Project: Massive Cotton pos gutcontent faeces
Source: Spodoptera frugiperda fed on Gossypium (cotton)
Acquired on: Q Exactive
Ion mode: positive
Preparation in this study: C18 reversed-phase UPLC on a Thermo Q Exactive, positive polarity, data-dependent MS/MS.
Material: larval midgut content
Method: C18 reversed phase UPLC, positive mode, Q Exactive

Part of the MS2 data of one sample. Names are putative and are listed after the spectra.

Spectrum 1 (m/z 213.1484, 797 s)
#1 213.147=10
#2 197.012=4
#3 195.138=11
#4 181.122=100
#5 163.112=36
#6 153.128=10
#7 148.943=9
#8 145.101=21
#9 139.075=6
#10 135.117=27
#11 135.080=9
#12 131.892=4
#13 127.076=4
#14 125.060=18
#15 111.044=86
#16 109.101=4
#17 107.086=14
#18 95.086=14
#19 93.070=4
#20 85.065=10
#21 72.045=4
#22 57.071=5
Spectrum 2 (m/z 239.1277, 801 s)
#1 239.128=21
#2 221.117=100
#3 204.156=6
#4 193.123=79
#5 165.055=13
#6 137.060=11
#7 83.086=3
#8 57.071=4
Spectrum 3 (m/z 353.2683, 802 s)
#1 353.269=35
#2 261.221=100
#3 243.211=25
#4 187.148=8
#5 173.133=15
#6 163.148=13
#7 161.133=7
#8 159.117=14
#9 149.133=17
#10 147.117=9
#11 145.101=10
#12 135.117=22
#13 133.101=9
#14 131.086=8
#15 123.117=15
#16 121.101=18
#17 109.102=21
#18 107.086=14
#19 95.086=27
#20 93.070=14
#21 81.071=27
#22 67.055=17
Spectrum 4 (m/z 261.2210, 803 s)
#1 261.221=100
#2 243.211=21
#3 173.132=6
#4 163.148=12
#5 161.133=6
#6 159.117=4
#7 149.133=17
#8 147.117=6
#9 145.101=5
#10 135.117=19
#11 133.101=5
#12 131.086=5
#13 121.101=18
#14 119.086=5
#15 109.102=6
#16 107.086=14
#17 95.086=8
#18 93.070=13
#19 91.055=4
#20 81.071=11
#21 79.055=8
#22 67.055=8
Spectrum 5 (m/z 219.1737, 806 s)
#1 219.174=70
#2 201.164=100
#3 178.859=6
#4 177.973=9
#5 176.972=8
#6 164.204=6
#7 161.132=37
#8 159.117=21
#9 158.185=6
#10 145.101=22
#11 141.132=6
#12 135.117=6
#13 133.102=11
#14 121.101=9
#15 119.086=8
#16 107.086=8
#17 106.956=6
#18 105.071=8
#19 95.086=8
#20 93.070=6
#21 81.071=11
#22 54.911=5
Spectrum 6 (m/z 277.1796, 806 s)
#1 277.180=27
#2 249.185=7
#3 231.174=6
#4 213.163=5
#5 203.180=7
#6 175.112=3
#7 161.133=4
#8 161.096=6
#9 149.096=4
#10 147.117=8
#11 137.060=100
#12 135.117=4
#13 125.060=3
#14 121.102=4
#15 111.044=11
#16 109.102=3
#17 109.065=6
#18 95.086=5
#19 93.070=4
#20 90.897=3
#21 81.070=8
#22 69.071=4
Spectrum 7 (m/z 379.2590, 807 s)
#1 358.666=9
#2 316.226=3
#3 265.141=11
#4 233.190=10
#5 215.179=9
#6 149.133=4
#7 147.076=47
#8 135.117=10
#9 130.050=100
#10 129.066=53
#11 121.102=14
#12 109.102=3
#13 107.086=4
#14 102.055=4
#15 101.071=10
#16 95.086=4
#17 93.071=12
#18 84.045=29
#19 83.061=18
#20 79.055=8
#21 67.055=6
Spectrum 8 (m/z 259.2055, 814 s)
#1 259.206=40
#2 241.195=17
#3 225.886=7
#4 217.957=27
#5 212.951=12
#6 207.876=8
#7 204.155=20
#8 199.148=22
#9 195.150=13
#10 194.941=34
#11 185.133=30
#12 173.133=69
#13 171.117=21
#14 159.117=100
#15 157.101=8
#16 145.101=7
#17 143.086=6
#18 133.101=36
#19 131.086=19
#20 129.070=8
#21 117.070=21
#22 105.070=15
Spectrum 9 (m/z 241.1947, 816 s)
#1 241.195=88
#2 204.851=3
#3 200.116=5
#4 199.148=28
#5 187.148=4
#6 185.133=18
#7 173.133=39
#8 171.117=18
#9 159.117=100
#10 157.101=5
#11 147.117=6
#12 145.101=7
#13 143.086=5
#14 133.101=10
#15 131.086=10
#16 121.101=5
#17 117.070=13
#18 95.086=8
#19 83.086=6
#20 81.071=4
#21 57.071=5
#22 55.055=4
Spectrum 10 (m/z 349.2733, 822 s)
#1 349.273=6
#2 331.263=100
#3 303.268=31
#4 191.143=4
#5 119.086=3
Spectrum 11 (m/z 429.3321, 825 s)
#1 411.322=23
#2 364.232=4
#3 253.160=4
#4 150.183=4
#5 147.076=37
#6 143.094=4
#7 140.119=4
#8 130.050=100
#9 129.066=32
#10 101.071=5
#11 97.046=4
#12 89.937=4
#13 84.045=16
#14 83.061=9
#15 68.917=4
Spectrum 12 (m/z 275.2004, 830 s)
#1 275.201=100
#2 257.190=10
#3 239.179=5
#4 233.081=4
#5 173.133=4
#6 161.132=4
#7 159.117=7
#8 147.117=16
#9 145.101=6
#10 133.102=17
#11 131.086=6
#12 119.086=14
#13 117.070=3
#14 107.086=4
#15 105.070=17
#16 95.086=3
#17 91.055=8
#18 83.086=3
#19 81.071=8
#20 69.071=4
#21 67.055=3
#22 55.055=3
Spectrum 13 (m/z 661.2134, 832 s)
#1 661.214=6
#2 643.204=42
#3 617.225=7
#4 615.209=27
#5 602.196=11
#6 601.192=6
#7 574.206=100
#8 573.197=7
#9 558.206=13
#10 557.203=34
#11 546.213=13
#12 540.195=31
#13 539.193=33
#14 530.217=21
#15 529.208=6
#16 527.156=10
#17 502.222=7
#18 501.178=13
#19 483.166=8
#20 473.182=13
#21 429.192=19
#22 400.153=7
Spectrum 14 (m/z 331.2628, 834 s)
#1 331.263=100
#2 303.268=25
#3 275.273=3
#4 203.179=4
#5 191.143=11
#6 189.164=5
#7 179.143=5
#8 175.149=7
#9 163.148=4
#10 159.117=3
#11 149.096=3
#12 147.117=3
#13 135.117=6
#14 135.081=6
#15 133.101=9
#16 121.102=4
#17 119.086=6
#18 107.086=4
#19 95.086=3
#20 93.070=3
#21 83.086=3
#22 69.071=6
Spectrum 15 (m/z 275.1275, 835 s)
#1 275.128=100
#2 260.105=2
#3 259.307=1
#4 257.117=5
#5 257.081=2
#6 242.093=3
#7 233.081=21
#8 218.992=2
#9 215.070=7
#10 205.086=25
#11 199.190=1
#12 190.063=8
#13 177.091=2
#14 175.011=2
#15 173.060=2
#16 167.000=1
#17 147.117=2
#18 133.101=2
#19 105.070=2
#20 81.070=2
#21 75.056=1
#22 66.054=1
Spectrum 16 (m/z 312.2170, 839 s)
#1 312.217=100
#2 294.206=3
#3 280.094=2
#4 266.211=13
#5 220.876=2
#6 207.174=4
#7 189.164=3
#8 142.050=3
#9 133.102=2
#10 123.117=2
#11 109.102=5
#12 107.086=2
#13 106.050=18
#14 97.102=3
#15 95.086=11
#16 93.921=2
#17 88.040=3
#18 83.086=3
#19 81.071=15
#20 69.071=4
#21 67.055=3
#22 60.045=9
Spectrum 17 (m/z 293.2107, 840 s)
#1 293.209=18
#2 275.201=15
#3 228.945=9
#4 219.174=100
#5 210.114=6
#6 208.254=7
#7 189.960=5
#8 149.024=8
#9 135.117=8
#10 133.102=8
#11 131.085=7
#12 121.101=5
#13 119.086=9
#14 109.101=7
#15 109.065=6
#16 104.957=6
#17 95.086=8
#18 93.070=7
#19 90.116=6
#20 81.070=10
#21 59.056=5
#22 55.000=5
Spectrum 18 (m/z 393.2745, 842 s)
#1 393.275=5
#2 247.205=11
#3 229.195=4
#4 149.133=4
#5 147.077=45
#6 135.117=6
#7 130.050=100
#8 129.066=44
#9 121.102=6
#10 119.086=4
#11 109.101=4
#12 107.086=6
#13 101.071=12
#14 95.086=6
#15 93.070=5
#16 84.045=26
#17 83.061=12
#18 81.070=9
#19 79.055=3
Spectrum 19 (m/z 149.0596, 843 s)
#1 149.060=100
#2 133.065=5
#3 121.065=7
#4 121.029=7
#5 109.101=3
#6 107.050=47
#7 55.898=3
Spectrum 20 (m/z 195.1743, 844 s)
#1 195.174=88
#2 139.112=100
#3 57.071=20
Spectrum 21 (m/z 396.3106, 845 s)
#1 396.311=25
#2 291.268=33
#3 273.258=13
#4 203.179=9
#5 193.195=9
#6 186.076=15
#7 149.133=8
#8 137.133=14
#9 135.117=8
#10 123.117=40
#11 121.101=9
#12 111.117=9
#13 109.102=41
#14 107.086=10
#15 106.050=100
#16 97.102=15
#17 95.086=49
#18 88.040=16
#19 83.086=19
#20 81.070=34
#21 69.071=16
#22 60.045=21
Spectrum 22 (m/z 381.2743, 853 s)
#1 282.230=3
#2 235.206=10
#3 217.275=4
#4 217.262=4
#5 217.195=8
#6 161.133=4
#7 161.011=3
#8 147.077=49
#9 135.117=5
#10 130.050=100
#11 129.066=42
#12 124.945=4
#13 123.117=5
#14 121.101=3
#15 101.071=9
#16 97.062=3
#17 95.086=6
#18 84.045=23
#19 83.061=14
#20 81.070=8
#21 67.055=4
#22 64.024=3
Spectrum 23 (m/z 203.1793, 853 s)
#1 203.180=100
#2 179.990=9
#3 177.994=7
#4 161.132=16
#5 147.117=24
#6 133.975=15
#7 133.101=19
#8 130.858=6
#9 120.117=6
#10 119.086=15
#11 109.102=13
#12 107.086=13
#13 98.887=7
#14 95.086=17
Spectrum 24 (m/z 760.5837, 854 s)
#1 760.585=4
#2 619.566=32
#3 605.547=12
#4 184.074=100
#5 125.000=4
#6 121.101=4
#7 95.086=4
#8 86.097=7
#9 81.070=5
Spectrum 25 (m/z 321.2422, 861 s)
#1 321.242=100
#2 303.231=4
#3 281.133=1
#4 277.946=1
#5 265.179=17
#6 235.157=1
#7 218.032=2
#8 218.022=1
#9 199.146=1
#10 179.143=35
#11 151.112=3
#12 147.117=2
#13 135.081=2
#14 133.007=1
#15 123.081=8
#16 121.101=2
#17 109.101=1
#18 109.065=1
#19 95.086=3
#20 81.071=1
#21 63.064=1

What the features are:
1 (213.1484): C12H21O3+; most likely C12H20O3 as [M+H]+. No structure assigned.
Ranked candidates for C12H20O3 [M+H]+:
- 3-hexylidene-4-methoxy-5-methyloxolan-2-one, CCCCCC=C1C(=O)OC(C)C1OC (6%)
- 3-hexan-2-yl-4-(methoxymethyl)-2H-furan-5-one, CCCCC(C)C1=C(COC)C(=O)OC1 (4%)
- 5-methoxy-3,4-dimethyl-5-pentylfuran-2-one, CCCCCC1(OC)OC(=O)C(C)=C1C (4%)
- none of these (86%)
Fragment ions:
- 57.071 C4H9+ (C8H12O3 lost)
- 85.065 C5H9O+ (C7H12O2 lost)
- 95.086 C7H11+ (C5H10O3 lost)
- 107.086 C8H11+ (C4H10O3 lost)
- 111.044 C6H7O2+ (C6H14O lost)
- 125.060 C7H9O2+ (C5H12O lost)
- 135.080 C9H11O+ (C3H10O2 lost)
- 135.117 C10H15+ (C2H6O3 lost)
- 139.075 C8H11O2+ (C4H10O lost)
- 145.101 C11H13+ (CH8O3 lost)
- 153.128 C10H17O+ (C2H4O2 lost)
- 163.112 C11H15O+ (CH6O2 lost)
- 181.122 C11H17O2+ (CH4O lost)
- 195.138 C12H19O2+ (H2O lost)
2 (239.1277): Composition C13H19O4+; not identified further. Confidence 1.00.
Fragment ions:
- 57.071 C4H9+ (C9H10O4 lost)
- 137.060 C8H9O2+ (C5H10O2 lost)
- 165.055 C9H9O3+ (C4H10O lost)
- 193.123 C12H17O2+ (CH2O2 lost)
- 221.117 C13H17O3+ (H2O lost)
- 239.128 precursor
3 (353.2683): Lipid MG 18:3 (C21H36O4, [M+H]+); chains and positions are not fixed.
Fragment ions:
- 67.055 C5H7+
- 81.071 C6H9+
- 93.070 C7H9+
- 95.086 C7H11+
- 107.086 C8H11+
- 109.102 C8H13+
- 121.101 C9H13+
- 123.117 C9H15+
- 131.086 C10H11+
- 133.101 C10H13+
- 135.117 C10H15+
- 145.101 C11H13+
- 147.117 C11H15+
- 149.133 C11H17+
- 159.117 C12H15+ (C9H22O4 lost)
- 161.133 C12H17+ (C9H20O4 lost)
- 163.148 C12H19+ (C9H18O4 lost)
- 173.133 C13H17+ (C8H20O4 lost)
- 187.148 C14H19+ (C7H18O4 lost)
- 243.211 C18H27+ (C3H10O4 lost)
- 261.221 C18H29O+ (C3H8O3 lost)
- 353.269 precursor
4 (261.2210): Composition C18H29O+; not identified further. Likely class: Fatty Acyls.
Fragment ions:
- 67.055 C5H7+ (C13H22O lost)
- 79.055 C6H7+ (C12H22O lost)
- 81.071 C6H9+ (C12H20O lost)
- 91.055 C7H7+ (C11H22O lost)
- 93.070 C7H9+ (C11H20O lost)
- 95.086 C7H11+ (C11H18O lost)
- 107.086 C8H11+ (C10H18O lost)
- 109.102 C8H13+ (C10H16O lost)
- 119.086 C9H11+ (C9H18O lost)
- 121.101 C9H13+ (C9H16O lost)
- 131.086 C10H11+ (C8H18O lost)
- 133.101 C10H13+ (C8H16O lost)
- 135.117 C10H15+ (C8H14O lost)
- 145.101 C11H13+ (C7H16O lost)
- 147.117 C11H15+ (C7H14O lost)
- 149.133 C11H17+ (C7H12O lost)
- 159.117 C12H15+ (C6H14O lost)
- 161.133 C12H17+ (C6H12O lost)
- 163.148 C12H19+ (C6H10O lost)
- 173.132 C13H17+ (C5H12O lost)
- 243.211 C18H27+ (H2O lost)
- 261.221 precursor
5 (219.1737): Composition C15H23O+; not identified further. May be an in-source fragment. Confidence 1.00.
Fragment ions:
- 81.071 C6H9+ (C9H14O lost)
- 93.070 C7H9+ (C8H14O lost)
- 95.086 C7H11+ (C8H12O lost)
- 105.071 C8H9+ (C7H14O lost)
- 107.086 C8H11+ (C7H12O lost)
- 119.086 C9H11+ (C6H12O lost)
- 121.101 C9H13+ (C6H10O lost)
- 133.102 C10H13+ (C5H10O lost)
- 135.117 C10H15+ (C5H8O lost)
- 145.101 C11H13+ (C4H10O lost)
- 159.117 C12H15+ (C3H8O lost)
- 161.132 C12H17+ (C3H6O lost)
- 201.164 C15H21+ (H2O lost)
- 219.174 precursor
6 (277.1796): Composition C17H25O3+; not identified further. Confidence 1.00.
Fragment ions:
- 81.070 C6H9+ (C11H16O3 lost)
- 93.070 C7H9+ (C10H16O3 lost)
- 95.086 C7H11+ (C10H14O3 lost)
- 109.065 C7H9O+ (C10H16O2 lost)
- 111.044 C6H7O2+ (C11H18O lost)
- 137.060 C8H9O2+ (C9H16O lost)
- 147.117 C11H15+ (C6H10O3 lost)
- 149.096 C10H13O+ (C7H12O2 lost)
- 161.096 C11H13O+ (C6H12O2 lost)
- 203.180 C15H23+ (C2H2O3 lost)
- 231.174 C16H23O+ (CH2O2 lost)
- 249.185 C16H25O2+ (CO lost)
- 277.180 precursor
7 (379.2590): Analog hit: FA 20:3 amide of glutamine | [M+H]+ | delta -56.0626 | -C4H8. Formula C21H34N2O4, [M+H]+. Reads as C4H8 fewer (shorter chain). The link is tentative.
Fragment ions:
- 67.055 C5H7+
- 79.055 C6H7+
- 83.061 C4H7N2+
- 84.045 C4H6NO+
- 93.071 C7H9+
- 95.086 C7H11+
- 101.071 C4H9N2O+
- 102.055 C4H8NO2+
- 107.086 C8H11+
- 109.102 C8H13+
- 121.102 C9H13+
- 129.066 C5H9N2O2+
- 130.050 C5H8NO3+
- 135.117 C10H15+
- 147.076 C5H11N2O3+
- 149.133 C11H17+
- 215.179 C16H23+ (C5H12N2O4 lost)
- 233.190 C16H25O+ (C5H10N2O3 lost)
8 (259.2055): Composition C18H27O+; not identified further. Likely class: Prenol lipids. Confidence 0.99.
Ranked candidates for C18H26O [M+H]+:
- CC(C)c1ccc2c(c1)CCC1C(O)CCCC21C (20%)
- Cc1ccc2c(c1)CCC1C(C)(CO)CCCC21C (5%)
- none of these (75%)
Fragment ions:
- 105.070 C8H9+ (C10H18O lost)
- 117.070 C9H9+ (C9H18O lost)
- 129.070 C10H9+ (C8H18O lost)
- 131.086 C10H11+ (C8H16O lost)
- 133.101 C10H13+ (C8H14O lost)
- 143.086 C11H11+ (C7H16O lost)
- 145.101 C11H13+ (C7H14O lost)
- 157.101 C12H13+ (C6H14O lost)
- 159.117 C12H15+ (C6H12O lost)
- 171.117 C13H15+ (C5H12O lost)
- 173.133 C13H17+ (C5H10O lost)
- 185.133 C14H17+ (C4H10O lost)
- 199.148 C15H19+ (C3H8O lost)
- 241.195 C18H25+ (H2O lost)
- 259.206 precursor
9 (241.1947): Composition C18H25+; not identified further. Confidence 1.00.
Ranked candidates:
- CC(C)c1ccc2c(c1)CCC1C(O)CCCC21C as [M+H-H2O]+ (45%)
- CC(C)c1ccc2c(c1)C=CC1CCCCC21C as [M+H]+ (3%)
- none of these (52%)
Fragment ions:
- 57.071 C4H9+ (C14H16 lost)
- 83.086 C6H11+ (C12H14 lost)
- 95.086 C7H11+ (C11H14 lost)
- 117.070 C9H9+ (C9H16 lost)
- 121.101 C9H13+ (C9H12 lost)
- 131.086 C10H11+ (C8H14 lost)
- 133.101 C10H13+ (C8H12 lost)
- 143.086 C11H11+ (C7H14 lost)
- 145.101 C11H13+ (C7H12 lost)
- 147.117 C11H15+ (C7H10 lost)
- 157.101 C12H13+ (C6H12 lost)
- 159.117 C12H15+ (C6H10 lost)
- 171.117 C13H15+ (C5H10 lost)
- 173.133 C13H17+ (C5H8 lost)
- 185.133 C14H17+ (C4H8 lost)
- 187.148 C14H19+ (C4H6 lost)
- 199.148 C15H19+ (C3H6 lost)
- 241.195 precursor
10 (349.2733): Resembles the [M+H]+ spectrum of FA 18:3;O (m/z 295.2268); the precursor differs by +C4H6. Ion C22H37O3+, neutral C22H36O3. Treat the relationship as a lead only.
Fragment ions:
- 303.268 C21H35O+ (CH2O2 lost)
- 331.263 C22H35O2+ (H2O lost)
- 349.273 precursor
11 (429.3321): C23H45N2O5+; most likely C23H44N2O5 as [M+H]+. No structure assigned. Likely class: Carboxylic acids and derivatives.
Fragment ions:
- 83.061 C4H7N2+
- 84.045 C4H6NO+
- 101.071 C4H9N2O+
- 129.066 C5H9N2O2+
- 130.050 C5H8NO3+
- 147.076 C5H11N2O3+
- 411.322 C23H43N2O4+ (H2O lost)
12 (275.2004): Composition C18H27O2+; not identified further. Likely class: Fatty Acyls. Confidence 1.00.
Fragment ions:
- 55.055 C4H7+
- 67.055 C5H7+
- 69.071 C5H9+
- 81.071 C6H9+ (C12H18O2 lost)
- 83.086 C6H11+ (C12H16O2 lost)
- 91.055 C7H7+ (C11H20O2 lost)
- 95.086 C7H11+ (C11H16O2 lost)
- 105.070 C8H9+ (C10H18O2 lost)
- 107.086 C8H11+ (C10H16O2 lost)
- 117.070 C9H9+ (C9H18O2 lost)
- 119.086 C9H11+ (C9H16O2 lost)
- 131.086 C10H11+ (C8H16O2 lost)
- 133.102 C10H13+ (C8H14O2 lost)
- 145.101 C11H13+ (C7H14O2 lost)
- 147.117 C11H15+ (C7H12O2 lost)
- 159.117 C12H15+ (C6H12O2 lost)
- 161.132 C12H17+ (C6H10O2 lost)
- 173.133 C13H17+ (C5H10O2 lost)
- 239.179 C18H23+ (2 H2O lost)
- 257.190 C18H25O+ (H2O lost)
- 275.201 precursor
13 (661.2134): Best formula C30H36ClF3N2O9 as [M+H]+; not identified further.
Fragment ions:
- 539.193 C27H31ClF3N2O4+ (C3H6O5 lost)
- 601.192 C28H33ClF3N2O7+ (C2H4O2 lost)
- 602.196 C28H35ClF2NO9+ (C2H2FN lost)
- 615.209 C29H35ClF3N2O7+ (CH2O2 lost)
- 617.225 C29H37ClF3N2O7+ (CO2 lost)
- 643.204 C30H35ClF3N2O8+ (H2O lost)
- 661.214 precursor
14 (331.2628): Composition C22H35O2+; not identified further.
Fragment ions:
- 69.071 C5H9+
- 83.086 C6H11+
- 93.070 C7H9+
- 95.086 C7H11+
- 107.086 C8H11+
- 119.086 C9H11+
- 121.102 C9H13+
- 133.101 C10H13+ (C12H22O2 lost)
- 135.081 C9H11O+ (C13H24O lost)
- 135.117 C10H15+ (C12H20O2 lost)
- 147.117 C11H15+ (C11H20O2 lost)
- 149.096 C10H13O+ (C12H22O lost)
- 159.117 C12H15+ (C10H20O2 lost)
- 163.148 C12H19+ (C10H16O2 lost)
- 175.149 C13H19+ (C9H16O2 lost)
- 179.143 C12H19O+ (C10H16O lost)
- 189.164 C14H21+ (C8H14O2 lost)
- 191.143 C13H19O+ (C9H16O lost)
- 203.179 C15H23+ (C7H12O2 lost)
- 275.273 C20H35+ (C2O2 lost)
- 303.268 C21H35O+ (CO lost)
- 331.263 precursor
15 (275.1275): Composition C16H19O4+; not identified further.
Fragment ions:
- 81.070 C6H9+ (C10H10O4 lost)
- 105.070 C8H9+ (C8H10O4 lost)
- 133.101 C10H13+ (C6H6O4 lost)
- 147.117 C11H15+ (C5H4O4 lost)
- 173.060 C11H9O2+ (C5H10O2 lost)
- 177.091 C11H13O2+ (C5H6O2 lost)
- 190.063 C11H10O3+•
- 205.086 C12H13O3+ (C4H6O lost)
- 215.070 C13H11O3+ (C3H8O lost)
- 233.081 C13H13O4+ (C3H6 lost)
- 257.117 C16H17O3+ (H2O lost)
- 275.128 precursor
16 (312.2170): Composition C17H30NO4+; not identified further. Likely class: Carboxylic acids and derivatives.
Fragment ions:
- 60.045 C2H6NO+
- 67.055 C5H7+
- 69.071 C5H9+
- 81.071 C6H9+
- 83.086 C6H11+
- 88.040 C3H6NO2+
- 95.086 C7H11+
- 97.102 C7H13+
- 106.050 C3H8NO3+
- 107.086 C8H11+
- 109.102 C8H13+
- 123.117 C9H15+ (C8H15NO4 lost)
- 133.102 C10H13+ (C7H17NO4 lost)
- 142.050 C6H8NO3+ (C11H22O lost)
- 189.164 C14H21+ (C3H9NO4 lost)
- 207.174 C14H23O+ (C3H7NO3 lost)
- 266.211 C16H28NO2+ (CH2O2 lost)
- 312.217 precursor
17 (293.2107): Composition C18H29O3+; not identified further.
Fragment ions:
- 81.070 C6H9+
- 93.070 C7H9+
- 95.086 C7H11+ (C11H18O3 lost)
- 109.065 C7H9O+ (C11H20O2 lost)
- 109.101 C8H13+ (C10H16O3 lost)
- 119.086 C9H11+ (C9H18O3 lost)
- 121.101 C9H13+ (C9H16O3 lost)
- 131.085 C10H11+ (C8H18O3 lost)
- 133.102 C10H13+ (C8H16O3 lost)
- 135.117 C10H15+ (C8H14O3 lost)
- 219.174 C15H23O+ (C3H6O2 lost)
- 275.201 C18H27O2+ (H2O lost)
- 293.209 precursor
18 (393.2745): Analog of FA 20:3 amide of glutamine; mass difference -42.0470, -C3H6. Likely C22H36N2O4, observed as [M+H]+. Likely change: C3H6 fewer (shorter chain).
Fragment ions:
- 79.055 C6H7+
- 81.070 C6H9+
- 83.061 C4H7N2+
- 84.045 C4H6NO+
- 93.070 C7H9+
- 95.086 C7H11+
- 101.071 C4H9N2O+
- 107.086 C8H11+
- 109.101 C8H13+
- 119.086 C9H11+
- 121.102 C9H13+
- 129.066 C5H9N2O2+
- 130.050 C5H8NO3+
- 135.117 C10H15+
- 147.077 C5H11N2O3+
- 149.133 C11H17+
- 229.195 C17H25+ (C5H12N2O4 lost)
- 393.275 precursor
19 (149.0596): Composition C9H9O2+; not identified further. Confidence 1.00.
Fragment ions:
- 107.050 C7H7O+ (C2H2O lost)
- 121.029 C7H5O2+ (C2H4 lost)
- 121.065 C8H9O+ (CO lost)
- 149.060 precursor
20 (195.1743): C13H23O+; most likely C13H22O as [M+H]+. No structure assigned. Confidence 0.90.
Fragment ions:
- 57.071 C4H9+ (C9H14O lost)
- 139.112 C9H15O+ (C4H8 lost)
- 195.174 precursor
21 (396.3106): Composition C23H42NO4+; not identified further. Likely class: Carboxylic acids and derivatives.
Fragment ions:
- 60.045 C2H6NO+
- 69.071 C5H9+
- 81.070 C6H9+
- 83.086 C6H11+
- 88.040 C3H6NO2+
- 95.086 C7H11+
- 97.102 C7H13+
- 106.050 C3H8NO3+
- 107.086 C8H11+
- 109.102 C8H13+
- 111.117 C8H15+
- 121.101 C9H13+
- 123.117 C9H15+
- 135.117 C10H15+
- 137.133 C10H17+
- 149.133 C11H17+
- 186.076 C8H12NO4+
- 193.195 C14H25+
- 203.179 C15H23+ (C8H19NO4 lost)
- 273.258 C20H33+ (C3H9NO4 lost)
- 291.268 C20H35O+ (C3H7NO3 lost)
- 396.311 precursor
22 (381.2743): Composition C21H37N2O4+; not identified further. Likely class: Carboxylic acids and derivatives.
Fragment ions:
- 67.055 C5H7+
- 81.070 C6H9+
- 83.061 C4H7N2+
- 84.045 C4H6NO+
- 95.086 C7H11+
- 101.071 C4H9N2O+
- 123.117 C9H15+
- 129.066 C5H9N2O2+
- 130.050 C5H8NO3+
- 135.117 C10H15+
- 147.077 C5H11N2O3+
- 161.133 C12H17+
- 217.195 C16H25+ (C5H12N2O4 lost)
- 235.206 C16H27O+ (C5H10N2O3 lost)
23 (203.1793): Composition C15H23+; not identified further.
Fragment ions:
- 95.086 C7H11+ (C8H12 lost)
- 107.086 C8H11+ (C7H12 lost)
- 109.102 C8H13+ (C7H10 lost)
- 119.086 C9H11+ (C6H12 lost)
- 133.101 C10H13+ (C5H10 lost)
- 147.117 C11H15+ (C4H8 lost)
- 161.132 C12H17+ (C3H6 lost)
- 203.180 precursor
24 (760.5837): Composition C42H83NO8P+; not identified further. Likely class: Glycerophospholipids. Confidence 0.99.
Fragment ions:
- 81.070 C6H9+
- 86.097 C5H12N+
- 95.086 C7H11+
- 121.101 C9H13+
- 184.074 C5H15NO4P+
- 619.566 C40H75O4+ (C2H8NO4P lost)
- 760.585 precursor
25 (321.2422): Composition C20H33O3+; not identified further. Confidence 0.99.
Fragment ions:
- 95.086 C7H11+
- 109.065 C7H9O+
- 109.101 C8H13+
- 121.101 C9H13+
- 123.081 C8H11O+ (C12H22O2 lost)
- 135.081 C9H11O+ (C11H22O2 lost)
- 147.117 C11H15+ (C9H18O3 lost)
- 151.112 C10H15O+ (C10H18O2 lost)
- 179.143 C12H19O+ (C8H14O2 lost)
- 321.242 precursor
